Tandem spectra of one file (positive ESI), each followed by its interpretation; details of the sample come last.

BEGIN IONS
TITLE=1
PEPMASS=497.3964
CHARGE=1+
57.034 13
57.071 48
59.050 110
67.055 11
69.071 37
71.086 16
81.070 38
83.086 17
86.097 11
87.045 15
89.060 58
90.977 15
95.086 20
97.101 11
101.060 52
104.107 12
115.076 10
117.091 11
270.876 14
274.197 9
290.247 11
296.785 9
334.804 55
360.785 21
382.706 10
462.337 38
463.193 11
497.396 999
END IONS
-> Likely formula C31H54O3 ([M+Na]+, ion C31H54NaO3+). Another ion of the same compound would help confirm this. (p = 0.92). RT = 62.8 min.
Fragment ions: 57.034 = C3H5O+ | 57.071 = C4H9+ | 59.050 = C3H7O+ | 67.055 = C5H7+ | 69.071 = C5H9+ | 71.086 = C5H11+ | 81.070 = C6H9+ | 83.086 = C6H11+ | 87.045 = C4H7O2+ | 95.086 = C7H11+ | 97.101 = C7H13+ | 101.060 = C5H9O2+ | 115.076 = C6H11O2+ | 117.091 = C6H13O2+ | 497.396 = C31H54NaO3+ (precursor)

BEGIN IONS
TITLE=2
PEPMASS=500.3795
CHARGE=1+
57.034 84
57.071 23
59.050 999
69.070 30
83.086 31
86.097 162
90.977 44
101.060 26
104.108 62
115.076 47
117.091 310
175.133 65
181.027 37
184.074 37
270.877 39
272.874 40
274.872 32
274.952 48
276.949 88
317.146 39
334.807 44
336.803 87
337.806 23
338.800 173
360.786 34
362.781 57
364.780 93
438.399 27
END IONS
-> [M+NH4]+ of C24H50O9: PPG (8), CC(O)COC(C)COC(C)COC(C)COC(C)COC(C)COC(C)COC(C)CO, or an isomer much like it. (p = 0.95). RT = 62.9 min.
Candidates for C24H50O9 [M+NH4]+, with the chance of each: PPG (8), CC(O)COC(C)COC(C)COC(C)COC(C)COC(C)COC(C)COC(C)CO, p=0.36 | CC(O)COC(C)COC(C)COC(C)COCC(C)OCC(C)OCC(C)OCC(C)O, p=0.10 | something else, p=0.54
Fragment ions: 57.034 = C3H5O+ | 59.050 = C3H7O+ | 115.076 = C6H11O2+ | 117.091 = C6H13O2+ | 175.133 = C9H19O3+

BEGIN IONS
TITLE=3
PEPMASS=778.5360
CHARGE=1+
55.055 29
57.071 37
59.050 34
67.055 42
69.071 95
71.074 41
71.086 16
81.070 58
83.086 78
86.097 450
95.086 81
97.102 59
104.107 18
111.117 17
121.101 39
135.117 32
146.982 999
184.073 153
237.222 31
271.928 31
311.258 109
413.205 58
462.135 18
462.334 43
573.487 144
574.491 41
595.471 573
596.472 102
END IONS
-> Likely formula C42H78NO8P ([M+Na]+, ion C42H78NNaO8P+). (p = 0.93). RT = 62.8 min.
Fragment ions: 67.055 = C5H7+ | 69.071 = C5H9+ | 81.070 = C6H9+ | 83.086 = C6H11+ | 86.097 = C5H12N+ | 95.086 = C7H11+ | 97.102 = C7H13+ | 146.982 = C2H5NaO4P+ | 573.487 = C35H66NaO4+

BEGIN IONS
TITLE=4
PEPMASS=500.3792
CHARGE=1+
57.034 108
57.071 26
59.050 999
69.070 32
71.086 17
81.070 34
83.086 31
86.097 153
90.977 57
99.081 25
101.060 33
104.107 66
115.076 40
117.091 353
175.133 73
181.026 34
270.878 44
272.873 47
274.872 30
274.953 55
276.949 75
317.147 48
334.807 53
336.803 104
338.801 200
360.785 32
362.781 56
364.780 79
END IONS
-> [M+NH4]+ of C24H50O9: PPG (8), CC(O)COC(C)COC(C)COC(C)COC(C)COC(C)COC(C)COC(C)CO, or an isomer much like it. (p = 0.95). RT = 62.8 min.
Candidates for C24H50O9 [M+NH4]+, with the chance of each: PPG (8), CC(O)COC(C)COC(C)COC(C)COC(C)COC(C)COC(C)COC(C)CO, p=0.35 | CC(O)COC(C)COC(C)COC(C)COCC(C)OCC(C)OCC(C)OCC(C)O, p=0.10 | something else, p=0.55
Fragment ions: 57.034 = C3H5O+ | 59.050 = C3H7O+ | 115.076 = C6H11O2+ | 117.091 = C6H13O2+ | 175.133 = C9H19O3+

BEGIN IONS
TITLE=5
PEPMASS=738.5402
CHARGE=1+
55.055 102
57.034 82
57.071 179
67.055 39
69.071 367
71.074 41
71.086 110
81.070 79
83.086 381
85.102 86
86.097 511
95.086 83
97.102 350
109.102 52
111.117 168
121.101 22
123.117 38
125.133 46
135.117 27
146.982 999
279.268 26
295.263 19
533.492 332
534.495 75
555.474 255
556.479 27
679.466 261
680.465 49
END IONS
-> Likely formula C40H78NO7P ([M+Na]+, ion C40H78NNaO7P+). (p = 0.93). RT = 62.9 min.
Fragment ions: 55.055 = C4H7+ | 57.034 = C3H5O+ | 57.071 = C4H9+ | 69.071 = C5H9+ | 71.086 = C5H11+ | 81.070 = C6H9+ | 83.086 = C6H11+ | 85.102 = C6H13+ | 86.097 = C5H12N+ | 95.086 = C7H11+ | 97.102 = C7H13+ | 109.102 = C8H13+ | 111.117 = C8H15+ | 125.133 = C9H17+ | 146.982 = C2H5NaO4P+ | 533.492 = C33H66NaO3+ | 680.465 = C36H68NNaO7P+

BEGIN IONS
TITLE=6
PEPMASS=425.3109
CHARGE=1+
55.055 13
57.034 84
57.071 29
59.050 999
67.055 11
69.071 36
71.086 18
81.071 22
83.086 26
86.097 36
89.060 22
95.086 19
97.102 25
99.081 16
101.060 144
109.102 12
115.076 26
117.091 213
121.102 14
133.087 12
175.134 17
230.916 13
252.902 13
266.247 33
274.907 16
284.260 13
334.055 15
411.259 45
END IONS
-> [M+H]+ of C21H44O8: PPG (7), CC(O)COC(C)COC(C)COC(C)COC(C)COC(C)COC(C)CO, or an isomer much like it. (p = 0.93). RT = 62.8 min.
Candidates for C21H44O8 [M+H]+, with the chance of each: PPG (7), CC(O)COC(C)COC(C)COC(C)COC(C)COC(C)COC(C)CO, p=0.48 | something else, p=0.52
Fragment ions: 57.034 = C3H5O+ | 59.050 = C3H7O+ | 101.060 = C5H9O2+ | 117.091 = C6H13O2+

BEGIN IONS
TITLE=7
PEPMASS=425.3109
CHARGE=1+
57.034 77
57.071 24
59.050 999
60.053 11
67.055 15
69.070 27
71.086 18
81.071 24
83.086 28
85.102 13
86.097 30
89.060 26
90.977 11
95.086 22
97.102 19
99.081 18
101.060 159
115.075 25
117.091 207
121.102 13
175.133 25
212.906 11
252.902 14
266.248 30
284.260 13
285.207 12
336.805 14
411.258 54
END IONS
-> [M+H]+ of C21H44O8: PPG (7), CC(O)COC(C)COC(C)COC(C)COC(C)COC(C)COC(C)CO, or an isomer much like it. (p = 0.93). RT = 62.9 min.
Candidates for C21H44O8 [M+H]+, with the chance of each: PPG (7), CC(O)COC(C)COC(C)COC(C)COC(C)COC(C)COC(C)CO, p=0.48 | something else, p=0.52
Fragment ions: 57.034 = C3H5O+ | 59.050 = C3H7O+ | 101.060 = C5H9O2+ | 117.091 = C6H13O2+

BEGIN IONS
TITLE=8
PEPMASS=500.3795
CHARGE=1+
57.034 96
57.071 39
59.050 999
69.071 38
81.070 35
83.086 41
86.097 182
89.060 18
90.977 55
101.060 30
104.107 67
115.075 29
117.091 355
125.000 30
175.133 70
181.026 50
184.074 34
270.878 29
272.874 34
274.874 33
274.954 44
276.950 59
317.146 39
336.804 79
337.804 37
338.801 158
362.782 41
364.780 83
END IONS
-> [M+NH4]+ of C24H50O9: PPG (8), CC(O)COC(C)COC(C)COC(C)COC(C)COC(C)COC(C)COC(C)CO, or an isomer much like it. (p = 0.94). RT = 62.7 min.
Candidates for C24H50O9 [M+NH4]+, with the chance of each: PPG (8), CC(O)COC(C)COC(C)COC(C)COC(C)COC(C)COC(C)COC(C)CO, p=0.35 | CC(O)COC(C)COC(C)COC(C)COCC(C)OCC(C)OCC(C)OCC(C)O, p=0.10 | something else, p=0.55
Fragment ions: 57.034 = C3H5O+ | 59.050 = C3H7O+ | 83.086 = C6H11+ | 117.091 = C6H13O2+ | 175.133 = C9H19O3+

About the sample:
Sample origin: Bathymodiolus gladius
Mass spectrometer: Q Exactive
Preparation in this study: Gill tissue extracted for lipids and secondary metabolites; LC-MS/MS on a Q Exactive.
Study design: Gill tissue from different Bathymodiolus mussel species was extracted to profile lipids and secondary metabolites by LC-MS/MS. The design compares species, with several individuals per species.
This injection: material: gill tissue
Project: Bathymodiolus comp
Keywords: metabolomics
MassIVE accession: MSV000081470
